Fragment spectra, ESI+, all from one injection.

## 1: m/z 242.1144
115.0533 : 10% <C9H7+ (loss of C6H9NO2)>
116.0558 : 6%
129.0675 : 4%
141.0683 : 6% <C11H9+ (loss of C4H7NO2)>
155.0863 : 7% <C12H11+ (loss of C3H5NO2)>
165.0686 : 39% <C13H9+ (loss of C2H7NO2)>
166.0698 : 9%
167.0725 : 18%
168.0741 : 8%
180.0771 : 36%
181.0839 : 7%
182.0947 : 100% <C13H12N+ (loss of C2H4O2)>
183.1001 : 9%
225.0488 : 5%
Result: Ion C15H16NO2+, likely [M+H]+ of C15H15NO2; structure open. Confidence 0.93. RT = 4.9 min

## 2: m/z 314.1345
103.0534 : 11% <C8H7+>
105.0691 : 4% <C8H9+>
107.0469 : 3%
120.0796 : 100% <C8H10N+ (loss of C10H10O4)>
121.0632 : 5% <C8H9O+ (loss of C10H11NO3)>
121.0830 : 11%
131.0476 : 5% <C9H7O+ (loss of C9H13NO3)>
146.0583 : 4%
166.0847 : 6% <C9H12NO2+ (loss of C9H8O2)>
211.1344 : 3%
Result: Ion C18H20NO4+, likely [M+H]+ of C18H19NO4; structure open. Likely class: Carboxylic acids and derivatives. Confidence 0.94. RT = 5.1 min.
Candidates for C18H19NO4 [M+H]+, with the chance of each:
- O=C(NC(Cc1ccccc1)C(=O)O)C(O)Cc1ccccc1 (in silico) 13%
- O=C(CCc1ccc(O)cc1)NC(Cc1ccccc1)C(=O)O 6%
- 2-[[2-(4-methoxyphenyl)acetyl]amino]-3-phenylpropanoic acid, COc1ccc(CC(=O)NC(Cc2ccccc2)C(=O)O)cc1 4%
- other 77%

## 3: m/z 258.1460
103.0551 : 3%
107.0481 : 13% <C7H7O+ (loss of C9H13NO)>
115.0522 : 4% <C9H7+ (loss of C7H13NO2)>
117.0689 : 14% <C9H9+ (loss of C7H11NO2)>
131.0474 : 11% <C9H7O+ (loss of C7H13NO)>
145.0634 : 22% <C10H9O+ (loss of C6H11NO)>
151.0986 : 5%
152.1049 : 8%
155.0586 : 24%
156.0608 : 3%
173.0578 : 100% <C11H9O2+ (loss of C5H11N)>
174.0597 : 8%
184.1112 : 3%
258.1461 : 10% <C16H20NO2+ precursor>
Result: Ion formula C16H20NO2+; adduct and structure open. Confidence 1.00. RT = 5.2 min

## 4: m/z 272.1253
98.0592 : 2%
115.0534 : 29% <C9H7+ (loss of C7H11NO3)>
135.0428 : 54% <C8H7O2+ (loss of C8H11NO)>
136.0461 : 3%
137.0821 : 4%
143.0479 : 32% <C10H7O+ (loss of C6H11NO2)>
144.0514 : 3%
159.0425 : 8% <C10H7O2+ (loss of C6H11NO)>
171.0427 : 27% <C11H7O2+ (loss of C5H11NO)>
172.0461 : 3%
173.0580 : 11% <C11H9O2+ (loss of C5H9NO)>
201.0528 : 100% <C12H9O3+ (loss of C4H9N)>
202.0560 : 10%
272.1255 : 14% <C16H18NO3+ precursor>
Result: Ion formula C16H18NO3+; adduct and structure open. Confidence 1.00. RT = 5.6 min

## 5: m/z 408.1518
137.0551 : 3%
206.0841 : 4%
207.0907 : 3%
235.0816 : 3%
263.0789 : 100%
264.0815 : 22%
265.0829 : 3%
281.0894 : 30% <C16H13N2O3+ (loss of C6H9NO2)>
282.0926 : 5%
291.0725 : 9%
309.0847 : 30% <C17H13N2O4+ (loss of C5H9NO)>
310.0863 : 4%
362.1442 : 4%
408.1505 : 8% <C22H22N3O5+ precursor>
Result: Ion C22H22N3O5+, likely [M+H]+ of C22H21N3O5; structure open. Confidence 0.93. RT = 5.6 min.
Candidates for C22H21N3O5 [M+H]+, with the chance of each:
- CC(C)C(NC(=O)c1cc2c([nH]c3ccccc32)c(-c2ccc(CO)o2)n1)C(=O)O (in silico) 23%
- other 77%

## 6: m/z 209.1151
93.0340 : 9% <C6H5O+ (loss of C6H12O2)>
110.0355 : 13%
111.0430 : 5% <C6H7O2+ (loss of C6H10O)>
119.0491 : 8% <C8H7O+ (loss of C4H10O2)>
125.0591 : 41% <C7H9O2+ (loss of C5H8O)>
131.0487 : 5% <C9H7O+ (loss of C3H10O2)>
151.0731 : 8%
153.0533 : 100% <C8H9O3+ (loss of C4H8)>
154.0556 : 5%
163.0747 : 6% <C10H11O2+ (loss of C2H6O)>
168.0768 : 37%
169.0802 : 5%
179.0692 : 7% <C10H11O3+ (loss of C2H6)>
194.0913 : 6%
Result: Ion C12H17O3+, likely [M+H]+ of C12H16O3; structure open. Confidence 0.99. RT = 5.8 min.
Candidates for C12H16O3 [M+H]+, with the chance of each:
- Elemicin, C=CCc1cc(OC)c(OC)c(OC)c1 55%
- gamma-Asarone, C=CCc1cc(OC)c(OC)cc1OC 20%
- other 25%

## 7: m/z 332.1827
86.0970 : 16% <C5H12N+>
112.0751 : 61% <C6H10NO+>
121.0663 : 24% <C8H9O+>
129.0686 : 21% <C10H9+>
131.0484 : 100% <C9H7O+>
135.0420 : 16% <C8H7O2+ (loss of C11H19NO2)>
149.0602 : 15% <C9H9O2+ (loss of C10H17NO2)>
157.0645 : 36% <C11H9O+ (loss of C8H17NO3)>
161.0590 : 38% <C10H9O2+ (loss of C9H17NO2)>
185.0547 : 9%
187.0741 : 91% <C12H11O2+ (loss of C7H15NO2)>
229.0824 : 8%
314.1698 : 10%
332.1838 : 48% <C19H26NO4+ precursor>
Result: Ion formula C19H26NO4+; adduct and structure open. Confidence 0.99. RT = 5.8 min

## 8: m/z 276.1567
115.0544 : 13% <C9H7+ (loss of C7H15NO3)>
135.0430 : 100% <C8H7O2+ (loss of C8H15NO)>
136.0464 : 12%
143.0473 : 18% <C10H7O+ (loss of C6H15NO2)>
145.0637 : 4% <C10H9O+ (loss of C6H13NO2)>
150.0508 : 3%
159.0407 : 5%
171.0436 : 15%
173.0575 : 6% <C11H9O2+ (loss of C5H13NO)>
201.0536 : 48%
202.0565 : 6%
256.2599 : 3%
274.1407 : 4%
274.2736 : 15%
Result: Ion formula C16H22NO3+; adduct and structure open. Confidence 1.00. RT = 5.8 min

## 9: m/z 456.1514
121.0290 : 3%
206.0786 : 3%
207.0901 : 3%
235.0838 : 3%
263.0789 : 100%
264.0834 : 19%
265.0894 : 3%
281.0892 : 32% <C16H13N2O3+ (loss of C10H9NO2)>
282.0912 : 4%
291.0735 : 9% <C17H11N2O3+ (loss of C9H11NO2)>
309.0836 : 27% <C17H13N2O4+ (loss of C9H9NO)>
310.0891 : 10%
410.1522 : 2%
456.1487 : 7%
Result: Ion C26H22N3O5+, likely [M+H]+ of C26H21N3O5; structure open. Confidence 0.92. RT = 5.8 min.
Candidates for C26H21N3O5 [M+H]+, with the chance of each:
- O=C(NC(Cc1ccccc1)C(=O)O)c1cc2c([nH]c3ccccc32)c(-c2ccc(CO)o2)n1 (in silico) 21%
- other 79%

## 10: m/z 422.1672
206.0809 : 5% <C11H12NO3+>
235.0829 : 4%
263.0791 : 100% <C16H11N2O2+ (loss of C7H13NO3)>
264.0818 : 21%
281.0891 : 35% <C16H13N2O3+ (loss of C7H11NO2)>
282.0924 : 6%
291.0728 : 11% <C17H11N2O3+ (loss of C6H13NO2)>
292.0780 : 3%
309.0834 : 28% <C17H13N2O4+ (loss of C6H11NO)>
310.0873 : 7%
376.1621 : 3% <C22H22N3O3+ (loss of CH2O2)>
422.1666 : 9% <C23H24N3O5+ precursor>
Result: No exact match. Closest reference: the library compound, CC(C)CC(NC(=O)c1cc(-c2ccccn2)nc2ccccc12)C(=O)O ([M+H]+ 364.1656), shifted by +58.0055 (+C2H2O2). (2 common, 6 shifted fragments) So [M+H]+ of C23H23N3O5. The formula is firmer than the structure. RT = 5.9 min

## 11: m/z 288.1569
112.0753 : 3%
115.0534 : 18% <C9H7+ (loss of C8H15NO3)>
135.0430 : 97% <C8H7O2+ (loss of C9H15NO)>
136.0465 : 8%
138.0902 : 19%
143.0480 : 23% <C10H7O+ (loss of C7H15NO2)>
151.0978 : 4%
159.0433 : 6% <C10H7O2+ (loss of C7H15NO)>
171.0428 : 20% <C11H7O2+ (loss of C6H15NO)>
173.0587 : 8% <C11H9O2+ (loss of C6H13NO)>
201.0529 : 100% <C12H9O3+ (loss of C5H13N)>
202.0564 : 13%
286.1411 : 16%
288.1562 : 19% <C17H22NO3+ precursor>
Result: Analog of Piperyline (O=C(C=CC=Cc1ccc2c(c1)OCO2)N1CCCC1); mass difference +16.0313, +CH4. (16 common, 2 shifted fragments) Ion C17H22NO3+, neutral C17H21NO3. Treat the relationship as a lead only. RT = 6.0 min

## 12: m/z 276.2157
123.0675 : 3% <C5H7N4+ (loss of C10H19N)>
136.0836 : 1%
149.0793 : 4%
150.0888 : 2%
162.0773 : 1% <C7H8N5+ (piece *c1c(CC)nc2ncnn2c1N)>
163.0841 : 1%
164.0922 : 4% <C7H10N5+ (piece *c1c(CC)nc2ncnn2c1N)>
176.0916 : 7% <C8H10N5+ (piece *Cc1c(CC)nc2ncnn2c1N)>
177.0986 : 12%
178.1029 : 1%
190.1081 : 2% <C9H12N5+ (piece *CCc1c(CC)nc2ncnn2c1N)>
216.1001 : 1%
274.2710 : 1%
276.2158 : 100% <C15H26N5+ precursor>
Result: Ametoctradin, C15H25N5, [M+H]+, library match (level 2). SMILES CCCCCCCCc1c(CC)nc2ncnn2c1N. RT = 6.0 min

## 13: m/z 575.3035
135.0429 : 3%
184.0718 : 5%
201.0529 : 26% <C12H9O3+>
202.0564 : 13%
286.1411 : 100% <C17H20NO3+>
287.1445 : 85% <C21H19O+>
288.1489 : 15%
Result: Ion formula C34H43N2O6+; adduct and structure open. Likely class: Benzodioxoles. Confidence 0.93. RT = 6.0 min.
Candidates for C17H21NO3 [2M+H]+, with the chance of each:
- Piperanine, O=C(C=CCCc1ccc2c(c1)OCO2)N1CCCCC1 30%
- other 70%

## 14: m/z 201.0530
115.0534 : 100% <C9H7+ (loss of C3H2O3)>
116.0577 : 6%
143.0484 : 32% <C10H7O+ (loss of C2H2O2)>
144.0514 : 3%
159.0427 : 5% <C10H7O2+ (loss of C2H2O)>
171.0426 : 12% <C11H7O2+ (loss of CH2O)>
173.0578 : 3%
201.0532 : 21% <C12H9O3+ precursor>
Result: Ion formula C12H9O3+; adduct and structure open. Likely class: Benzodioxoles. Confidence 1.00. Possibly an in-source product of scan 11. RT = 6.0 min

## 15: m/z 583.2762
98.0593 : 18% <C5H8NO+>
150.0914 : 4% <C9H12NO+>
169.0629 : 6% <C12H9O+>
170.0655 : 3%
197.0593 : 4%
199.0728 : 6%
201.0533 : 20% <C12H9O3+>
227.0685 : 51%
228.0691 : 6%
286.1411 : 71%
287.1418 : 14%
298.1416 : 100% <C18H20NO3+>
299.1459 : 17%
335.2200 : 3%
Result: Ion C35H39N2O6+, likely [M+H]+ of C35H38N2O6; structure open. Confidence 0.94. RT = 6.1 min.
Candidates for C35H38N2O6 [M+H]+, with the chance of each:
- O=C(C=CC1C(c2ccc3c(c2)OCO3)C(C=CC=CC(=O)N2CCCC2)C1c1ccc2c(c1)OCO2)N1CCCCC1 (in silico) 19%
- other 81%

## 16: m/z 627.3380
112.0748 : 5% <C6H10NO+>
131.0482 : 4% <C9H7O+>
161.0590 : 9% <C10H9O2+>
227.0690 : 11% <C14H11O3+>
228.0711 : 2%
312.1576 : 21% <C19H22NO3+>
313.1608 : 4%
314.1731 : 100% <C19H24NO3+>
315.1765 : 23%
316.1800 : 2%
Result: Ion formula C38H47N2O6+; adduct and structure open. Confidence 0.94. RT = 6.5 min

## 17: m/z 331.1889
173.0591 : 20% <C11H9O2+ (loss of C9H18O2)>
191.1065 : 26% <C12H15O2+ (loss of C8H12O2)>
197.0951 : 20% <C14H13O+ (loss of C6H14O3)>
203.1055 : 9% <C13H15O2+ (loss of C7H12O2)>
205.1214 : 11% <C13H17O2+ (loss of C7H10O2)>
215.1059 : 100% <C14H15O2+ (loss of C6H12O2)>
216.1099 : 14%
217.1206 : 11% <C14H17O2+ (loss of C6H10O2)>
225.1263 : 30% <C16H17O+ (loss of C4H10O3)>
229.1213 : 16% <C15H17O2+ (loss of C5H10O2)>
243.1371 : 28% <C16H19O2+ (loss of C4H8O2)>
267.1727 : 40% <C19H23O+ (loss of CH2O2 + H2O)>
285.1829 : 64% <C19H25O2+ (loss of CH2O2)>
286.1873 : 10%
Result: C20H26O4, seen as [M+H]+. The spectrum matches carnosol, CC(C)c1cc2c(c(O)c1O)C13CCCC(C)(C)C1CC2OC3=O (MSI level 2). RT = 6.6 min

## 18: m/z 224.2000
81.0336 : 20% <C5H5O+ (loss of C9H21N)>
81.0703 : 25% <C6H9+ (loss of C8H17NO)>
95.0504 : 19% <C6H7O+ (loss of C8H19N)>
98.0597 : 43% <C5H8NO+ (loss of C9H18)>
109.0656 : 11% <C7H9O+ (loss of C7H17N)>
109.1022 : 17% <C8H13+ (loss of C6H13NO)>
112.0756 : 21% <C6H10NO+ (loss of C8H16)>
123.1161 : 18% <C9H15+ (loss of C5H11NO)>
126.0924 : 12% <C7H12NO+ (loss of C7H14)>
133.1014 : 14%
150.1278 : 8% <C10H16N+ (loss of C4H10O)>
151.1100 : 25% <C10H15O+ (loss of C4H11N)>
168.1380 : 82% <C10H18NO+ (loss of C4H8)>
224.1999 : 100% <C14H26NO+ precursor>
Result: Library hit: Pellitorine; C14H25NO; [M+H]+; CCCCCC=CC=CC(O)=NCC(C)C. Alternative with the same formula: FA 10:2 amide of isobutylamine. RT = 6.8 min

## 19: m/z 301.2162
148.0523 : 22%
157.0659 : 13% <C11H9O+ (loss of C9H20O)>
162.0674 : 15%
163.0757 : 22% <C10H11O2+ (loss of C10H18)>
177.0910 : 10% <C11H13O2+ (loss of C9H16)>
203.1047 : 16% <C13H15O2+ (loss of C7H14)>
205.1223 : 92% <C13H17O2+ (loss of C7H12)>
206.1257 : 17%
217.1235 : 11% <C14H17O2+ (loss of C6H12)>
219.1388 : 38% <C14H19O2+ (loss of C6H10)>
231.1381 : 100% <C15H19O2+ (loss of C5H10)>
232.1405 : 15%
245.1494 : 11%
301.2154 : 10% <C20H29O2+ precursor>
Result: Ion formula C20H29O2+; adduct and structure open. Confidence 1.00. RT = 7.5 min.
Candidates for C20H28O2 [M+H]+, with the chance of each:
- C=C(C)c1cc2c(c(OC)c1O)C1(C)CCCC(C)(C)C1C2 9%
- COc1c(C(C)C)cc2c(c1O)C1=C(CC2)C(C)(C)CCC1 (in silico) 3%
- other 88%

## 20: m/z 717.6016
183.1748 : 5% <C12H23O+>
439.3763 : 9%
461.3430 : 5%
467.4148 : 10%
489.3943 : 4% <C29H54NaO4+>
490.4001 : 4%
495.4431 : 15%
496.4319 : 4%
517.4272 : 6% <C31H58NaO4+>
717.6031 : 100% <C43H82NaO6+ precursor>
Result: Best ion formula, uncertain: C43H82NaO6+. RT = 11.7 min

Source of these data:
Source given for the study: food metagenome
Instrument: maXis
Study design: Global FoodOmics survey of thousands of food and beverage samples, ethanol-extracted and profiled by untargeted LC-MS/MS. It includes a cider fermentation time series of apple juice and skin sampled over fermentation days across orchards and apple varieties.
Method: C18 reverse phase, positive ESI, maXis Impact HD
Extract: ethanol-water
Material: food
Dataset: GFOP - Food - Plate1-26;28
Repository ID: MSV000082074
